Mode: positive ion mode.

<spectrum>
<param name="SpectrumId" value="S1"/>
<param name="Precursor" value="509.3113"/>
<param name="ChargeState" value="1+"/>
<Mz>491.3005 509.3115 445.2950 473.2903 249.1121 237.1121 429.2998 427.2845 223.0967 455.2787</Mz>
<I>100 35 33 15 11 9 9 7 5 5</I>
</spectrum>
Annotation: Best ion formula, uncertain: C28H45O8+. Retention 5.6 min.
Peak assignments: 509.3115 C28H45O8+ precursor | 491.3005 C28H43O7+ loss of H2O | 473.2903 C28H41O6+ loss of 2 H2O | 455.2787 C28H39O5+ loss of 3 H2O | 445.2950 C27H41O5+ loss of CH2O2 + H2O | 429.2998 C27H41O4+ loss of CH4O4 | 427.2845 C27H39O4+ loss of CH6O4 | 249.1121 C14H17O4+ | 237.1121 C13H17O4+ | 223.0967 C12H15O4+

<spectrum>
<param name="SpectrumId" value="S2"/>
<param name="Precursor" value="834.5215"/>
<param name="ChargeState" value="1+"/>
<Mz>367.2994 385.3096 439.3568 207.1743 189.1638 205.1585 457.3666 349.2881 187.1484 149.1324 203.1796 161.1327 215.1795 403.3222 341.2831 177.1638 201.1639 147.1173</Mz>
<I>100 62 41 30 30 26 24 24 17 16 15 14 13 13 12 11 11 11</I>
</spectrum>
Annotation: Likely formula C42H72O15 ([M+NH4]+, ion C42H76NO15+). Retention 5.7 min.
Peak assignments: 439.3568 C30H47O2+ | 403.3222 C26H43O3+ | 385.3096 C26H41O2+ | 367.2994 C26H39O+ | 215.1795 C16H23+ | 207.1743 C14H23O+ | 205.1585 C14H21O+ | 203.1796 C15H23+ | 201.1639 C15H21+ | 189.1638 C14H21+ | 187.1484 C14H19+ | 177.1638 C13H21+ | 161.1327 C12H17+ | 149.1324 C11H17+ | 147.1173 C11H15+

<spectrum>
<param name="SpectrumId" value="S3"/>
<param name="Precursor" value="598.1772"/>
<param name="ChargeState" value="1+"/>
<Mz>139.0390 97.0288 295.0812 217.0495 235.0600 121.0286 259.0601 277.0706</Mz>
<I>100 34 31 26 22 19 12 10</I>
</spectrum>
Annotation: Likely formula C26H28O15 ([M+NH4]+, ion C26H32NO15+). Retention 5.7 min.
Peak assignments: 295.0812 C14H15O7+ | 277.0706 C14H13O6+ | 259.0601 C14H11O5+ | 235.0600 C12H11O5+ | 217.0495 C12H9O4+ | 139.0390 C7H7O3+ | 121.0286 C7H5O2+ | 97.0288 C5H5O2+

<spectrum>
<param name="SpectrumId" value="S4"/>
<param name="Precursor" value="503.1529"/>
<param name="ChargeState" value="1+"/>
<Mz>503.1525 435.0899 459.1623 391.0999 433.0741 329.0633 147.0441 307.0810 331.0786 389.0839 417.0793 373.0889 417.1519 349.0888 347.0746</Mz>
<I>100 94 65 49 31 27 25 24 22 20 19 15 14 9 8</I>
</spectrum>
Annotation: Likely formula C23H28O11 ([M+Na]+, ion C23H28NaO11+). Retention 5.7 min.
Peak assignments: 503.1525 C23H28NaO11+ precursor | 459.1623 C22H28NaO9+ loss of CO2 | 435.0899 C18H20NaO11+ loss of C5H8 | 433.0741 C18H18NaO11+ loss of C5H10 | 417.1519 C20H26NaO8+ loss of C3H2O3 | 417.0793 C18H18NaO10+ loss of C5H10O | 391.0999 C17H20NaO9+ loss of C6H8O2 | 389.0839 C17H18NaO9+ loss of C6H10O2 | 373.0889 C17H18NaO8+ loss of C6H10O3 | 349.0888 C15H18NaO8+ loss of C8H10O3 | 347.0746 C15H16NaO8+ loss of C8H12O3 | 331.0786 C15H16NaO7+ loss of C8H12O4 | 329.0633 C15H14NaO7+ loss of C8H14O4 | 307.0810 C15H15O7+ loss of C8H13NaO4 | 147.0441 C9H7O2+

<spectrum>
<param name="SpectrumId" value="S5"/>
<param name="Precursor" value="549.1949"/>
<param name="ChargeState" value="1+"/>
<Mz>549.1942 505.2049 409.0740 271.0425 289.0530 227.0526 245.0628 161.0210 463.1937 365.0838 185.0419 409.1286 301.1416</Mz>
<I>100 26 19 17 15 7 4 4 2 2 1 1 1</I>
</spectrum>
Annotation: Likely formula C25H34O12 ([M+Na]+, ion C25H34NaO12+). Retention 5.7 min.
Peak assignments: 549.1942 C25H34NaO12+ precursor | 505.2049 C24H34NaO10+ loss of CO2 | 463.1937 C22H32NaO9+ loss of C3H2O3 | 409.1286 C23H21O7+ loss of C2H13NaO5 | 409.0740 C16H18NaO11+ loss of C9H16O | 365.0838 C15H18NaO9+ loss of C10H16O3 | 301.1416 C16H22NaO4+ | 289.0530 C9H14NaO9+ | 271.0425 C9H12NaO8+ | 245.0628 C8H14NaO7+ | 227.0526 C8H12NaO6+ | 185.0419 C6H10NaO5+ | 161.0210 C7H6NaO3+

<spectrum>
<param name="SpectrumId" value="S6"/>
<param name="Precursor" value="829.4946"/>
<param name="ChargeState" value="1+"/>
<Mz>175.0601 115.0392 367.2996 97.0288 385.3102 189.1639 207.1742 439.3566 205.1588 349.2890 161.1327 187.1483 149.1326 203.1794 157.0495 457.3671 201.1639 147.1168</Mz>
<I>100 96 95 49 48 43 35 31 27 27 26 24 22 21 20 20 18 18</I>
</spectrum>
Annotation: Likely formula C43H72O15 ([M+H]+, ion C43H73O15+). Retention 5.8 min.
Peak assignments: 457.3671 C30H49O3+ | 439.3566 C30H47O2+ | 385.3102 C26H41O2+ | 367.2996 C26H39O+ | 349.2890 C26H37+ | 207.1742 C14H23O+ | 205.1588 C14H21O+ | 203.1794 C15H23+ | 201.1639 C15H21+ | 189.1639 C14H21+ | 187.1483 C14H19+ | 175.0601 C7H11O5+ | 161.1327 C12H17+ | 157.0495 C7H9O4+ | 149.1326 C11H17+ | 147.1168 C11H15+ | 115.0392 C5H7O3+ | 97.0288 C5H5O2+

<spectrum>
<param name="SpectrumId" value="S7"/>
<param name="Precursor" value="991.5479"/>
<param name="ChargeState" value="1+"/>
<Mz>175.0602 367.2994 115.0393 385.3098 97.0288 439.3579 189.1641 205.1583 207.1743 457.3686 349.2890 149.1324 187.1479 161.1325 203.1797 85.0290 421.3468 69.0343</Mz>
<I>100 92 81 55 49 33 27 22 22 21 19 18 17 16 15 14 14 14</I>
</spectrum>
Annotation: The ion is C49H83O20+. Retention 5.8 min.
Peak assignments: 457.3686 C30H49O3+ | 439.3579 C30H47O2+ | 421.3468 C30H45O+ | 385.3098 C26H41O2+ | 367.2994 C26H39O+ | 349.2890 C26H37+ | 207.1743 C14H23O+ | 205.1583 C14H21O+ | 203.1797 C15H23+ | 189.1641 C14H21+ | 187.1479 C14H19+ | 175.0602 C7H11O5+ | 161.1325 C12H17+ | 149.1324 C11H17+ | 115.0393 C5H7O3+ | 97.0288 C5H5O2+ | 85.0290 C4H5O2+ | 69.0343 C4H5O+

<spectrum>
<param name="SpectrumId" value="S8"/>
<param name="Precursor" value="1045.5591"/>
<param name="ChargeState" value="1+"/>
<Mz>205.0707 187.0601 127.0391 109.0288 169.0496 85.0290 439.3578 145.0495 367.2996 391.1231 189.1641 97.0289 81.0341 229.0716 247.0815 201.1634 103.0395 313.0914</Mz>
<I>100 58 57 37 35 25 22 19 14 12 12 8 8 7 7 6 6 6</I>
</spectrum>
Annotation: The ion is C52H85O21+. Retention 5.8 min.
Peak assignments: 439.3578 C30H47O2+ | 391.1231 C16H23O11+ | 367.2996 C26H39O+ | 313.0914 C14H17O8+ | 247.0815 C10H15O7+ | 229.0716 C10H13O6+ | 205.0707 C8H13O6+ | 201.1634 C15H21+ | 189.1641 C14H21+ | 187.0601 C8H11O5+ | 169.0496 C8H9O4+ | 145.0495 C6H9O4+ | 127.0391 C6H7O3+ | 109.0288 C6H5O2+ | 103.0395 C4H7O3+ | 97.0289 C5H5O2+ | 85.0290 C4H5O2+ | 81.0341 C5H5O+

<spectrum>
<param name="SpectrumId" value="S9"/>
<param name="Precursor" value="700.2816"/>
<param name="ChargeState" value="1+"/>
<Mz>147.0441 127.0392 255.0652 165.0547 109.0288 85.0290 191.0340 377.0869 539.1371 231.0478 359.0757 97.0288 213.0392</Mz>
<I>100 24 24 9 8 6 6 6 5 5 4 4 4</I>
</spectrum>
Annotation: Likely formula C32H42O16 ([M+NH4]+, ion C32H46NO16+). Retention 5.8 min.
Peak assignments: 377.0869 C18H17O9+ | 359.0757 C18H15O8+ | 255.0652 C15H11O4+ | 213.0392 C9H9O6+ | 191.0340 C10H7O4+ | 165.0547 C9H9O3+ | 147.0441 C9H7O2+ | 127.0392 C6H7O3+ | 109.0288 C6H5O2+ | 97.0288 C5H5O2+ | 85.0290 C4H5O2+

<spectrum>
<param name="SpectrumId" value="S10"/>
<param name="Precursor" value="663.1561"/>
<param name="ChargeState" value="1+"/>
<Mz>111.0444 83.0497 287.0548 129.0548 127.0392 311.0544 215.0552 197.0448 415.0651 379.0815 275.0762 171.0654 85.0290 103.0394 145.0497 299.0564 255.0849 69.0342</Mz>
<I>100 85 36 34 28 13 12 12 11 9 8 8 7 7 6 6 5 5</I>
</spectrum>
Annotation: Likely formula C30H30O17 ([M+H]+, ion C30H31O17+). Retention 5.8 min.
Peak assignments: 379.0815 C21H15O7+ | 311.0544 C17H11O6+ | 287.0548 C15H11O6+ | 275.0762 C11H15O8+ | 215.0552 C9H11O6+ | 197.0448 C9H9O5+ | 171.0654 C8H11O4+ | 145.0497 C6H9O4+ | 129.0548 C6H9O3+ | 127.0392 C6H7O3+ | 111.0444 C6H7O2+ | 103.0394 C4H7O3+ | 85.0290 C4H5O2+ | 83.0497 C5H7O+ | 69.0342 C4H5O+

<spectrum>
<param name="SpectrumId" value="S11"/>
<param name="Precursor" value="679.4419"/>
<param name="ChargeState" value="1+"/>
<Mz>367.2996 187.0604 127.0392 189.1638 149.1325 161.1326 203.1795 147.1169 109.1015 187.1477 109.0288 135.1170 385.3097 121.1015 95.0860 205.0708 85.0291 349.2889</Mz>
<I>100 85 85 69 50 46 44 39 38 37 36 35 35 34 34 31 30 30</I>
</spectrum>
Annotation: The ion is C38H63O10+. Retention 5.9 min.
Peak assignments: 385.3097 C26H41O2+ | 367.2996 C26H39O+ | 349.2889 C26H37+ | 205.0708 C8H13O6+ | 203.1795 C15H23+ | 189.1638 C14H21+ | 187.1477 C14H19+ | 187.0604 C8H11O5+ | 161.1326 C12H17+ | 149.1325 C11H17+ | 147.1169 C11H15+ | 135.1170 C10H15+ | 127.0392 C6H7O3+ | 121.1015 C9H13+ | 109.1015 C8H13+ | 109.0288 C6H5O2+ | 95.0860 C7H11+ | 85.0291 C4H5O2+

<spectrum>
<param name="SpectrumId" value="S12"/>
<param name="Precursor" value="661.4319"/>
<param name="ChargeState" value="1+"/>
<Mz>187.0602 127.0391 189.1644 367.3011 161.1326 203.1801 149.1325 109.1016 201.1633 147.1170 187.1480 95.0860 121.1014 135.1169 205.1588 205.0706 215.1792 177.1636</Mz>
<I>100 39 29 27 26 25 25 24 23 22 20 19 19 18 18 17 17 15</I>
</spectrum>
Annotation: The ion is C38H61O9+. Retention 5.9 min.
Peak assignments: 215.1792 C16H23+ | 205.1588 C14H21O+ | 205.0706 C8H13O6+ | 203.1801 C15H23+ | 201.1633 C15H21+ | 189.1644 C14H21+ | 187.1480 C14H19+ | 187.0602 C8H11O5+ | 177.1636 C13H21+ | 161.1326 C12H17+ | 149.1325 C11H17+ | 147.1170 C11H15+ | 135.1169 C10H15+ | 127.0391 C6H7O3+ | 121.1014 C9H13+ | 109.1016 C8H13+ | 95.0860 C7H11+

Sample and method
Organism: Asplenium musifolium
MS platform: Orbitrap Fusion
Setting: botanical garden, adult live plants
Material: leaf
Data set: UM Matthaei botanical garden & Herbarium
